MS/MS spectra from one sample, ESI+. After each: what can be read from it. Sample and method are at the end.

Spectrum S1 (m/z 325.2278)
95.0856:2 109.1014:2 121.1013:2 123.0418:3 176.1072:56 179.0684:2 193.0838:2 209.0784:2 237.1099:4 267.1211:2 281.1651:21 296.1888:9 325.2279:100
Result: Composition C21H29N2O+; not identified further. Class: Benzene and substituted derivatives. It comes off at 10.5 min.
Peak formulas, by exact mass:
  176.1072 = C11H14NO+
  281.1651 = C18H21N2O+
  296.1888 = C19H24N2O+•
  325.2279 = C21H29N2O+ precursor

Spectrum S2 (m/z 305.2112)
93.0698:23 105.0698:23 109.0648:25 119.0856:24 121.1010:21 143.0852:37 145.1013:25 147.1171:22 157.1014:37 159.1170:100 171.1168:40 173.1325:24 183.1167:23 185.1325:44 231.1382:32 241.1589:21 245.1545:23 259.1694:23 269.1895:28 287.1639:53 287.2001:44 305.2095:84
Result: Composition C19H29O3+; not identified further. It comes off at 9.3 min.
Peak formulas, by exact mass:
  93.0698 = C7H9+
  105.0698 = C8H9+
  109.0648 = C7H9O+
  119.0856 = C9H11+
  121.1010 = C9H13+
  143.0852 = C11H11+
  145.1013 = C11H13+
  147.1171 = C11H15+
  157.1014 = C12H13+
  159.1170 = C12H15+
  171.1168 = C13H15+
  173.1325 = C13H17+
  185.1325 = C14H17+
  231.1382 = C15H19O2+
  241.1589 = C17H21O+
  245.1545 = C16H21O2+
  259.1694 = C17H23O2+
  269.1895 = C19H25O+
  287.2001 = C19H27O2+
  305.2095 = C19H29O3+ precursor

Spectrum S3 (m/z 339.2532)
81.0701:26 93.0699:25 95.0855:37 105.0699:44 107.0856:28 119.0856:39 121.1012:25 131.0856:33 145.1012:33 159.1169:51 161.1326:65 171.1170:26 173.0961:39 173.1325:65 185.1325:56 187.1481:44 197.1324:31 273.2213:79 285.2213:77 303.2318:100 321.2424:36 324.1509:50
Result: Composition C20H35O4+; not identified further. It comes off at 9.4 min.
Peak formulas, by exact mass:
  81.0701 = C6H9+
  93.0699 = C7H9+
  95.0855 = C7H11+
  105.0699 = C8H9+
  107.0856 = C8H11+
  119.0856 = C9H11+
  121.1012 = C9H13+
  131.0856 = C10H11+
  145.1012 = C11H13+
  159.1169 = C12H15+
  161.1326 = C12H17+
  171.1170 = C13H15+
  173.0961 = C12H13O+
  173.1325 = C13H17+
  185.1325 = C14H17+
  273.2213 = C19H29O+
  285.2213 = C20H29O+
  303.2318 = C20H31O2+
  321.2424 = C20H33O3+

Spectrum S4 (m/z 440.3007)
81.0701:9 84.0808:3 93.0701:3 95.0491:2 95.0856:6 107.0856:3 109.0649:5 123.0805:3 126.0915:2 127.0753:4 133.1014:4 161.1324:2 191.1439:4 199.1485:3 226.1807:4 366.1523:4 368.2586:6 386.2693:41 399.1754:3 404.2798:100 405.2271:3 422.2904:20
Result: Composition C24H42NO6+; not identified further. It comes off at 8.4 min.
Peak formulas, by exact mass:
  81.0701 = C6H9+
  95.0856 = C7H11+
  109.0649 = C7H9O+
  368.2586 = C24H34NO2+
  386.2693 = C24H36NO3+
  404.2798 = C24H38NO4+
  422.2904 = C24H40NO5+

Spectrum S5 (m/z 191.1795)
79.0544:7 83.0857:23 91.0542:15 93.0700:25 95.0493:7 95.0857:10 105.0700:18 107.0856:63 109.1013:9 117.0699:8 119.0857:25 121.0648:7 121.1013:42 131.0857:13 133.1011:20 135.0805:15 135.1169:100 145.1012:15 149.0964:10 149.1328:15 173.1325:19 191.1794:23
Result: Composition C14H23+; not identified further. It comes off at 9.6 min.
Peak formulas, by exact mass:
  79.0544 = C6H7+
  83.0857 = C6H11+
  91.0542 = C7H7+
  93.0700 = C7H9+
  95.0857 = C7H11+
  105.0700 = C8H9+
  107.0856 = C8H11+
  109.1013 = C8H13+
  119.0857 = C9H11+
  121.1013 = C9H13+
  133.1011 = C10H13+
  135.1169 = C10H15+
  149.1328 = C11H17+
  191.1794 = C14H23+ precursor

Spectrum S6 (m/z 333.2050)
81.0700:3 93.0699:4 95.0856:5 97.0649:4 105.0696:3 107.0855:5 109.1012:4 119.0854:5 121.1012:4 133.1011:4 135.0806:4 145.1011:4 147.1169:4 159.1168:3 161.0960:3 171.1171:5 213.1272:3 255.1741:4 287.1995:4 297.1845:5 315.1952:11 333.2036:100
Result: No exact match. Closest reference: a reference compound, CC1CCC2(CO)C(C(=O)O)=CCCC2C1(C)CCC(CO)CCO ([M+H-2H2O]+ 319.2268), shifted by +13.9793 (+O -H2). Ion formula C20H29O4+. The link is tentative. It comes off at 9.4 min.
Peak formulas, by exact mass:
  81.0700 = C6H9+
  93.0699 = C7H9+
  95.0856 = C7H11+
  97.0649 = C6H9O+
  105.0696 = C8H9+
  107.0855 = C8H11+
  109.1012 = C8H13+
  119.0854 = C9H11+
  121.1012 = C9H13+
  133.1011 = C10H13+
  135.0806 = C9H11O+
  145.1011 = C11H13+
  147.1169 = C11H15+
  159.1168 = C12H15+
  161.0960 = C11H13O+
  171.1171 = C13H15+
  213.1272 = C15H17O+
  297.1845 = C20H25O2+
  315.1952 = C20H27O3+
  333.2036 = C20H29O4+ precursor

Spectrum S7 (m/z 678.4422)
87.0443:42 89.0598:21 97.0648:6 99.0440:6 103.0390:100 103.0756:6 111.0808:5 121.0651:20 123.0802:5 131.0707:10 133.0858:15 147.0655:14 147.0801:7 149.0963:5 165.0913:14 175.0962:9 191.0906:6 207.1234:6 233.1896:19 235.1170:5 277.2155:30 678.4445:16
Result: C34H64NO12+; most likely C34H60O12 as [M+NH4]+. No structure assigned. It comes off at 10.4 min.
Ranked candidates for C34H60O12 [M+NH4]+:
  0.13 CC(C)(C)CC(C)(C)c1ccc(OCCOCCOCCOCCOCCOCCOCCOCCOCCOCC(=O)O)cc1 (in silico)
  0.09 CCCCCCCCc1ccc(OCCOCCOCCOCCOCCOCCOCCOCCOCCOCC(=O)O)cc1
  0.78 other
Peak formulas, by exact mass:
  87.0443 = C4H7O2+
  89.0598 = C4H9O2+
  97.0648 = C6H9O+
  99.0440 = C5H7O2+
  103.0390 = C4H7O3+
  103.0756 = C5H11O2+
  111.0808 = C7H11O+
  121.0651 = C8H9O+
  131.0707 = C6H11O3+
  133.0858 = C6H13O3+
  147.0655 = C6H11O4+
  147.0801 = C10H11O+
  149.0963 = C10H13O+
  165.0913 = C10H13O2+
  175.0962 = C8H15O4+
  191.0906 = C8H15O5+
  207.1234 = C9H19O5+
  233.1896 = C16H25O+
  235.1170 = C10H19O6+
  277.2155 = C18H29O2+
  678.4445 = C34H64NO12+ precursor

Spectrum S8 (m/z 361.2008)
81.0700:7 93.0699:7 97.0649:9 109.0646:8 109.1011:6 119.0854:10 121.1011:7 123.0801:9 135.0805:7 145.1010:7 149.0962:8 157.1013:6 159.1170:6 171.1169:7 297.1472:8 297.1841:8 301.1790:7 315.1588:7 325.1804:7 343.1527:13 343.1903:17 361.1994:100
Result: Composition C21H29O5+; not identified further. It comes off at 8.4 min.
Ranked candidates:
  0.16 Cortisone, CC12CCC(=O)C=C1CCC1C2C(=O)CC2(C)C1CCC2(O)C(=O)CO as [M+H]+
  0.05 aldosterone hemiacetal, CC12CCC(=O)C=C1CCC1C2C2CC3(C(O)O2)C(C(=O)CO)CCC13 as [M+H]+
  0.04 Aldosterone, CC12CCC(=O)C=C1CCC1C2C(O)CC2(C=O)C(C(=O)CO)CCC12 as [M+H]+
  0.04 11-Dihydro-12-norneoquassin, COC1=CC(C)C2CC3OC(O)CC4C(C)C(=O)C(O)C(C2(C)C1=O)C34C as [M+H-H2O]+
  0.71 other
Peak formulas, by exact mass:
  81.0700 = C6H9+
  93.0699 = C7H9+
  97.0649 = C6H9O+
  109.0646 = C7H9O+
  109.1011 = C8H13+
  119.0854 = C9H11+
  121.1011 = C9H13+
  135.0805 = C9H11O+
  145.1010 = C11H13+
  149.0962 = C10H13O+
  157.1013 = C12H13+
  159.1170 = C12H15+
  171.1169 = C13H15+
  297.1841 = C20H25O2+
  301.1790 = C19H25O3+
  315.1588 = C19H23O4+
  325.1804 = C21H25O3+
  343.1903 = C21H27O4+
  361.1994 = C21H29O5+ precursor

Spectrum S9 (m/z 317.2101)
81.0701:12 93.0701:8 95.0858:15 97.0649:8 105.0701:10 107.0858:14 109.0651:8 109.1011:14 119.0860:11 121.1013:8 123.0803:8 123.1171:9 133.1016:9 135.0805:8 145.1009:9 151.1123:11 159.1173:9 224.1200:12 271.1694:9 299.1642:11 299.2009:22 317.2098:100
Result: Level 4: C20H29O3+. It comes off at 9.8 min.
Peak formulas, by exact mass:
  81.0701 = C6H9+
  93.0701 = C7H9+
  95.0858 = C7H11+
  97.0649 = C6H9O+
  105.0701 = C8H9+
  107.0858 = C8H11+
  109.0651 = C7H9O+
  109.1011 = C8H13+
  119.0860 = C9H11+
  121.1013 = C9H13+
  123.1171 = C9H15+
  133.1016 = C10H13+
  135.0805 = C9H11O+
  145.1009 = C11H13+
  151.1123 = C10H15O+
  159.1173 = C12H15+
  271.1694 = C18H23O2+
  299.2009 = C20H27O2+
  317.2098 = C20H29O3+ precursor

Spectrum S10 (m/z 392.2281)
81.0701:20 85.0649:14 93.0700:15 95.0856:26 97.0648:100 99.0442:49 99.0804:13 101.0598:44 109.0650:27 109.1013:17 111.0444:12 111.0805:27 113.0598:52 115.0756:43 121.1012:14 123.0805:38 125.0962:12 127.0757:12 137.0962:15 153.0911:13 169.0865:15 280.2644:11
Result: C18H34NO8+; most likely C18H30O8 as [M+NH4]+. No structure assigned. It comes off at 11.0 min.
Ranked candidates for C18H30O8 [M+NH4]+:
  0.07 CC(OCC1CO1)C(OCC1CO1)C(OCC1CO1)C(C)OCC1CO1
  0.04 C(OCC(COCC1CO1)C(COCC1CO1)COCC1CO1)C1CO1
  0.89 other
Peak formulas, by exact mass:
  81.0701 = C6H9+
  85.0649 = C5H9O+
  93.0700 = C7H9+
  95.0856 = C7H11+
  97.0648 = C6H9O+
  99.0442 = C5H7O2+
  99.0804 = C6H11O+
  101.0598 = C5H9O2+
  109.0650 = C7H9O+
  109.1013 = C8H13+
  111.0444 = C6H7O2+
  111.0805 = C7H11O+
  113.0598 = C6H9O2+
  115.0756 = C6H11O2+
  121.1012 = C9H13+
  125.0962 = C8H13O+
  127.0757 = C7H11O2+
  137.0962 = C9H13O+
  153.0911 = C9H13O2+
  169.0865 = C9H13O3+

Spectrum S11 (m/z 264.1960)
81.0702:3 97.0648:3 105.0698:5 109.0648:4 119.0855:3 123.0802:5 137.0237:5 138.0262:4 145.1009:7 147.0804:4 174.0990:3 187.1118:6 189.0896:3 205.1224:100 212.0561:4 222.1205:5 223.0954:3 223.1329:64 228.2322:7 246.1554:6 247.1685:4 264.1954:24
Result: Composition C16H26NO2+; not identified further. It comes off at 8.9 min.
Peak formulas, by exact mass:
  105.0698 = C8H9+
  145.1009 = C11H13+
  147.0804 = C10H11O+
  187.1118 = C13H15O+
  205.1224 = C13H17O2+
  247.1685 = C16H23O2+
  264.1954 = C16H26NO2+ precursor

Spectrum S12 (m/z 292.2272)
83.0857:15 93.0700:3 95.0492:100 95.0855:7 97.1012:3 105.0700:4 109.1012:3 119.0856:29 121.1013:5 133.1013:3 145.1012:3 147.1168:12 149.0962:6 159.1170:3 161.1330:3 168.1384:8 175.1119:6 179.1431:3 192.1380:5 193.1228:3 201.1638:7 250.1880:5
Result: Composition C18H30NO2+; not identified further. It comes off at 10.1 min.
Peak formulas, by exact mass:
  83.0857 = C6H11+
  95.0492 = C6H7O+
  95.0855 = C7H11+
  119.0856 = C9H11+
  121.1013 = C9H13+
  147.1168 = C11H15+
  149.0962 = C10H13O+
  168.1384 = C10H18NO+
  175.1119 = C12H15O+
  192.1380 = C12H18NO+
  201.1638 = C15H21+

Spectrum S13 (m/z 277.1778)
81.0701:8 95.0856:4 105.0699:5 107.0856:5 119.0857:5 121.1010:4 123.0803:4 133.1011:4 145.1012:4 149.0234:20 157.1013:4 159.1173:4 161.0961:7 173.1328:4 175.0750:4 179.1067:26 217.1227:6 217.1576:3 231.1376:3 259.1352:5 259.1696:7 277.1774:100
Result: Composition C15H26NaO3+; not identified further. Another ion of the same compound would help confirm this. It comes off at 9.3 min.
Peak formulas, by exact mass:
  81.0701 = C6H9+
  95.0856 = C7H11+
  105.0699 = C8H9+
  107.0856 = C8H11+
  119.0857 = C9H11+
  121.1010 = C9H13+
  133.1011 = C10H13+
  145.1012 = C11H13+
  157.1013 = C12H13+
  159.1173 = C12H15+
  173.1328 = C13H17+
  179.1067 = C11H15O2+
  277.1774 = C15H26NaO3+ precursor

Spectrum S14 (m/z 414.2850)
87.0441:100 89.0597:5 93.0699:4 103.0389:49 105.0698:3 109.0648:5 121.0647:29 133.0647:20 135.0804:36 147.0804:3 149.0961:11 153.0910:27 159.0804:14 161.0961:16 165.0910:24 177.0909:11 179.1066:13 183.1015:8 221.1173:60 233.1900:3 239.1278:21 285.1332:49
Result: Composition C22H40NO6+; not identified further. It comes off at 10.4 min.
Peak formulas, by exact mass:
  87.0441 = C4H7O2+
  93.0699 = C7H9+
  103.0389 = C4H7O3+
  109.0648 = C7H9O+
  121.0647 = C8H9O+
  133.0647 = C9H9O+
  135.0804 = C9H11O+
  149.0961 = C10H13O+
  153.0910 = C9H13O2+
  159.0804 = C11H11O+
  161.0961 = C11H13O+
  165.0910 = C10H13O2+
  177.0909 = C11H13O2+
  179.1066 = C11H15O2+
  183.1015 = C10H15O3+
  221.1173 = C13H17O3+
  239.1278 = C13H19O4+
  285.1332 = C14H21O6+

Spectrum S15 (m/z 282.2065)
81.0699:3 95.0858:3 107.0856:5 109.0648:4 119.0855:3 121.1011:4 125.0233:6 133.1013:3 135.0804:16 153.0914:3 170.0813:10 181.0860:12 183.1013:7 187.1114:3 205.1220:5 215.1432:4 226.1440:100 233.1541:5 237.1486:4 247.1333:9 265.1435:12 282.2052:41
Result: Composition C16H28NO3+; not identified further. It comes off at 9.2 min.
Peak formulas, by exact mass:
  107.0856 = C8H11+
  109.0648 = C7H9O+
  121.1011 = C9H13+
  125.0233 = C6H5O3+
  135.0804 = C9H11O+
  170.0813 = C8H12NO3+
  181.0860 = C10H13O3+
  183.1013 = C10H15O3+
  205.1220 = C13H17O2+
  226.1440 = C12H20NO3+
  233.1541 = C15H21O2+
  282.2052 = C16H28NO3+ precursor

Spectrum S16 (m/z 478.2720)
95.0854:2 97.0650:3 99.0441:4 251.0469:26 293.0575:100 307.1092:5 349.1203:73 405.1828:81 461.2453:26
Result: Composition C26H41NO5P+; not identified further. Another ion of the same compound would help confirm this. It comes off at 10.2 min.
Peak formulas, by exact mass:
  251.0469 = C12H12O4P+
  293.0575 = C14H14O5P+
  307.1092 = C16H20O4P+
  349.1203 = C18H22O5P+
  405.1828 = C22H30O5P+
  461.2453 = C26H38O5P+

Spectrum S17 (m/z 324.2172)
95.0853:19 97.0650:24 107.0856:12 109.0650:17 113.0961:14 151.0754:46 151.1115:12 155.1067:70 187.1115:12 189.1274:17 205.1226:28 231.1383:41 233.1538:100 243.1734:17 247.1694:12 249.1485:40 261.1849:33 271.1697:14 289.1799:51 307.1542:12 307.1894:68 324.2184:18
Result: C18H30NO4+; most likely C18H26O4 as [M+NH4]+. No structure assigned. It comes off at 9.0 min.
Peak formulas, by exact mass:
  95.0853 = C7H11+
  97.0650 = C6H9O+
  107.0856 = C8H11+
  109.0650 = C7H9O+
  113.0961 = C7H13O+
  151.0754 = C9H11O2+
  151.1115 = C10H15O+
  155.1067 = C9H15O2+
  189.1274 = C13H17O+
  205.1226 = C13H17O2+
  231.1383 = C15H19O2+
  233.1538 = C15H21O2+
  247.1694 = C16H23O2+
  249.1485 = C15H21O3+
  261.1849 = C17H25O2+
  271.1697 = C18H23O2+
  289.1799 = C18H25O3+
  324.2184 = C18H30NO4+ precursor

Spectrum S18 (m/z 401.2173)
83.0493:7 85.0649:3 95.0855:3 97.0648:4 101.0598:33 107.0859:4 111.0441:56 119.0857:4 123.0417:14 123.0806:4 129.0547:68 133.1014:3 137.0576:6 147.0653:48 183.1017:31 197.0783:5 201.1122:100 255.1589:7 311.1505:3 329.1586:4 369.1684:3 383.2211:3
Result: Composition C20H33O8+; not identified further. It comes off at 9.5 min.
Peak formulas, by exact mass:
  83.0493 = C5H7O+
  97.0648 = C6H9O+
  101.0598 = C5H9O2+
  111.0441 = C6H7O2+
  129.0547 = C6H9O3+
  147.0653 = C6H11O4+
  183.1017 = C10H15O3+
  201.1122 = C10H17O4+
  255.1589 = C14H23O4+
  329.1586 = C16H25O7+

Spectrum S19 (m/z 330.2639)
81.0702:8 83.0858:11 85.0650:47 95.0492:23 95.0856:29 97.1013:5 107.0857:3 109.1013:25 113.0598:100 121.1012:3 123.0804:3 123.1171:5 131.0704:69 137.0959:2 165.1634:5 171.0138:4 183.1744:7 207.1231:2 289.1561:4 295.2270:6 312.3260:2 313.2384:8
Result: Composition C18H36NO4+; not identified further. It comes off at 10.5 min.
Peak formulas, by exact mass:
  81.0702 = C6H9+
  83.0858 = C6H11+
  85.0650 = C5H9O+
  95.0492 = C6H7O+
  95.0856 = C7H11+
  97.1013 = C7H13+
  109.1013 = C8H13+
  113.0598 = C6H9O2+
  123.1171 = C9H15+
  131.0704 = C6H11O3+
  165.1634 = C12H21+
  183.1744 = C12H23O+
  295.2270 = C18H31O3+
  313.2384 = C18H33O4+

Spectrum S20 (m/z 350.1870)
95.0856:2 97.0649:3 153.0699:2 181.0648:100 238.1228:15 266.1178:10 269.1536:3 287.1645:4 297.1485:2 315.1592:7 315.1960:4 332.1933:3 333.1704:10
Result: C21H24N3O2+; most likely C21H23N3O2 as [M+H]+. No structure assigned. It comes off at 8.3 min.
Peak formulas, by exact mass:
  181.0648 = C13H9O+
  238.1228 = C16H16NO+
  266.1178 = C17H16NO2+

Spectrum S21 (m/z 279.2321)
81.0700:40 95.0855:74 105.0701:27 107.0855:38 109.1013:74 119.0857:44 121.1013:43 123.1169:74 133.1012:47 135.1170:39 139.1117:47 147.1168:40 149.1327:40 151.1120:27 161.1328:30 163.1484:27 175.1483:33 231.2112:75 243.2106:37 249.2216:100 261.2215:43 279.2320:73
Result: Composition C18H31O2+; not identified further. It comes off at 9.8 min.
Peak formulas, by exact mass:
  81.0700 = C6H9+
  95.0855 = C7H11+
  105.0701 = C8H9+
  107.0855 = C8H11+
  109.1013 = C8H13+
  119.0857 = C9H11+
  121.1013 = C9H13+
  123.1169 = C9H15+
  133.1012 = C10H13+
  135.1170 = C10H15+
  139.1117 = C9H15O+
  147.1168 = C11H15+
  149.1327 = C11H17+
  151.1120 = C10H15O+
  161.1328 = C12H17+
  163.1484 = C12H19+
  175.1483 = C13H19+
  231.2112 = C17H27+
  243.2106 = C18H27+
  249.2216 = C17H29O+
  261.2215 = C18H29O+
  279.2320 = C18H31O2+ precursor

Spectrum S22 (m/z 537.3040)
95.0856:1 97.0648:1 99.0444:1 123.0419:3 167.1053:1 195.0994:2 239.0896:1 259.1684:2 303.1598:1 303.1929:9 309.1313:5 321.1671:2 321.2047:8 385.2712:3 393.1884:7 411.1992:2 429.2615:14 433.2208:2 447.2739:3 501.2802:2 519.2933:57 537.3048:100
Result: C27H46NaO9+; most likely C27H46O9 as [M+Na]+. No structure assigned. It comes off at 9.7 min.
Peak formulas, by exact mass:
  123.0419 = C5H8NaO2+
  303.1929 = C17H28NaO3+
  309.1313 = C14H22NaO6+
  321.2047 = C17H30NaO4+
  385.2712 = C23H38NaO3+
  393.1884 = C19H30NaO7+
  429.2615 = C24H38NaO5+
  447.2739 = C26H39O6+
  519.2933 = C27H44NaO8+
  537.3048 = C27H46NaO9+ precursor

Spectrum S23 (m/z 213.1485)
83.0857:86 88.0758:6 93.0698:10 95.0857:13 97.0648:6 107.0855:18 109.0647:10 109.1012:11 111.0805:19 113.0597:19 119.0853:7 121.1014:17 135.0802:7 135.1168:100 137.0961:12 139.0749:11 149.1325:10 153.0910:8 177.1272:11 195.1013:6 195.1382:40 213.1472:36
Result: Level 3: related to the [M+H-H2O]+ ion of 10-Hydroxydecanoic acid, O=C(O)CCCCCCCCCO, with +C2H2O (+42.0106 Da). Ion formula C12H21O3+. Treat the relationship as a lead only. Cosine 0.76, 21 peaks. It comes off at 8.7 min.
Peak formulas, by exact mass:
  83.0857 = C6H11+
  93.0698 = C7H9+
  95.0857 = C7H11+
  97.0648 = C6H9O+
  107.0855 = C8H11+
  109.0647 = C7H9O+
  109.1012 = C8H13+
  111.0805 = C7H11O+
  113.0597 = C6H9O2+
  135.0802 = C9H11O+
  135.1168 = C10H15+
  137.0961 = C9H13O+
  139.0749 = C8H11O2+
  153.0910 = C9H13O2+
  177.1272 = C12H17O+
  195.1382 = C12H19O2+
  213.1472 = C12H21O3+ precursor

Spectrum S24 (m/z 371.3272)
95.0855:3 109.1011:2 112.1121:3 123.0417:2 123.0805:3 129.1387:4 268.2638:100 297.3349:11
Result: Composition C21H43N2O3+; not identified further. It comes off at 9.6 min.
Peak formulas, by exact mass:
  268.2638 = C17H34NO+

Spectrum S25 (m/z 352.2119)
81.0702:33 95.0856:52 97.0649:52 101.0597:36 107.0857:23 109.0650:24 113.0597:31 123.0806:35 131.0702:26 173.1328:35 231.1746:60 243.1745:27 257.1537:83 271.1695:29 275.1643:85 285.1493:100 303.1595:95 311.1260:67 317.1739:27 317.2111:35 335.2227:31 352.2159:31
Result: C19H30NO5+; most likely C19H26O5 as [M+NH4]+. No structure assigned. It comes off at 9.9 min.
Peak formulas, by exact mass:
  81.0702 = C6H9+
  95.0856 = C7H11+
  97.0649 = C6H9O+
  101.0597 = C5H9O2+
  107.0857 = C8H11+
  109.0650 = C7H9O+
  113.0597 = C6H9O2+
  131.0702 = C6H11O3+
  173.1328 = C13H17+
  231.1746 = C16H23O+
  243.1745 = C17H23O+
  257.1537 = C17H21O2+
  271.1695 = C18H23O2+
  275.1643 = C17H23O3+
  285.1493 = C18H21O3+
  303.1595 = C18H23O4+
  317.1739 = C19H25O4+
  352.2159 = C19H30NO5+ precursor

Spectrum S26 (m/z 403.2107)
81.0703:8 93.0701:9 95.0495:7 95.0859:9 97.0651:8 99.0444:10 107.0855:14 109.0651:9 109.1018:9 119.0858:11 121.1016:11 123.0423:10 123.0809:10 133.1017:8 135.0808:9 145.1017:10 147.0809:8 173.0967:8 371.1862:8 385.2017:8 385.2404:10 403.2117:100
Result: Composition C23H31O6+; not identified further. It comes off at 8.9 min.
Peak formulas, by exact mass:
  81.0703 = C6H9+
  93.0701 = C7H9+
  95.0495 = C6H7O+
  95.0859 = C7H11+
  97.0651 = C6H9O+
  99.0444 = C5H7O2+
  107.0855 = C8H11+
  109.0651 = C7H9O+
  109.1018 = C8H13+
  119.0858 = C9H11+
  121.1016 = C9H13+
  133.1017 = C10H13+
  135.0808 = C9H11O+
  145.1017 = C11H13+
  147.0809 = C10H11O+
  173.0967 = C12H13O+
  371.1862 = C22H27O5+
  385.2017 = C23H29O5+
  403.2117 = C23H31O6+ precursor

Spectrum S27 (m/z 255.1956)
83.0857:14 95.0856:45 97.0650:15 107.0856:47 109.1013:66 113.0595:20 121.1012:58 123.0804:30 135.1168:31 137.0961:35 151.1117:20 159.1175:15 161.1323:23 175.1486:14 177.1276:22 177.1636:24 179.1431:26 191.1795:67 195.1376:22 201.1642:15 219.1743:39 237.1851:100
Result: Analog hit: 7-methylidene-10-oxo-4-propan-2-ylundec-5-enoic acid | C=C(C=CC(CCC(=O)O)C(C)C)CCC(C)=O | [M+H]+ | delta +2.0157 | +H2. Ion C15H27O3+, neutral C15H26O3. The link is tentative. It comes off at 9.3 min.
Peak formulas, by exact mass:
  83.0857 = C6H11+
  95.0856 = C7H11+
  97.0650 = C6H9O+
  107.0856 = C8H11+
  109.1013 = C8H13+
  121.1012 = C9H13+
  135.1168 = C10H15+
  137.0961 = C9H13O+
  159.1175 = C12H15+
  161.1323 = C12H17+
  175.1486 = C13H19+
  177.1276 = C12H17O+
  177.1636 = C13H21+
  179.1431 = C12H19O+
  191.1795 = C14H23+
  195.1376 = C12H19O2+
  201.1642 = C15H21+
  219.1743 = C15H23O+
  237.1851 = C15H25O2+

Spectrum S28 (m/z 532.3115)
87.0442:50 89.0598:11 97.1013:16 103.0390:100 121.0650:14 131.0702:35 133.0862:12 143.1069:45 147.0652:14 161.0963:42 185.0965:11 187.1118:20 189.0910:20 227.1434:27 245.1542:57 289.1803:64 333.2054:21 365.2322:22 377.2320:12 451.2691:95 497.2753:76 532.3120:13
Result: C26H46NO10+; most likely C26H42O10 as [M+NH4]+. No structure assigned. It comes off at 8.4 min.
Peak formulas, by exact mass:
  87.0442 = C4H7O2+
  89.0598 = C4H9O2+
  97.1013 = C7H13+
  103.0390 = C4H7O3+
  121.0650 = C8H9O+
  131.0702 = C6H11O3+
  133.0862 = C6H13O3+
  143.1069 = C8H15O2+
  147.0652 = C6H11O4+
  161.0963 = C11H13O+
  185.0965 = C13H13O+
  187.1118 = C13H15O+
  189.0910 = C12H13O2+
  227.1434 = C16H19O+
  245.1542 = C16H21O2+
  289.1803 = C18H25O3+
  365.2322 = C21H33O5+
  451.2691 = C25H39O7+
  497.2753 = C26H41O9+
  532.3120 = C26H46NO10+ precursor

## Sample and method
Source given for the study: environmental samples
Mass spectrometer: Q Exactive
Study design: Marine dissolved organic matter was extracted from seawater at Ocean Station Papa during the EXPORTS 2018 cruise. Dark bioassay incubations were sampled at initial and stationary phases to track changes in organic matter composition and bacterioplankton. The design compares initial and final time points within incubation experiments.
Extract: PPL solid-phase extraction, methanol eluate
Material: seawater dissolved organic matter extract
Setting: dark incubation experiment
Data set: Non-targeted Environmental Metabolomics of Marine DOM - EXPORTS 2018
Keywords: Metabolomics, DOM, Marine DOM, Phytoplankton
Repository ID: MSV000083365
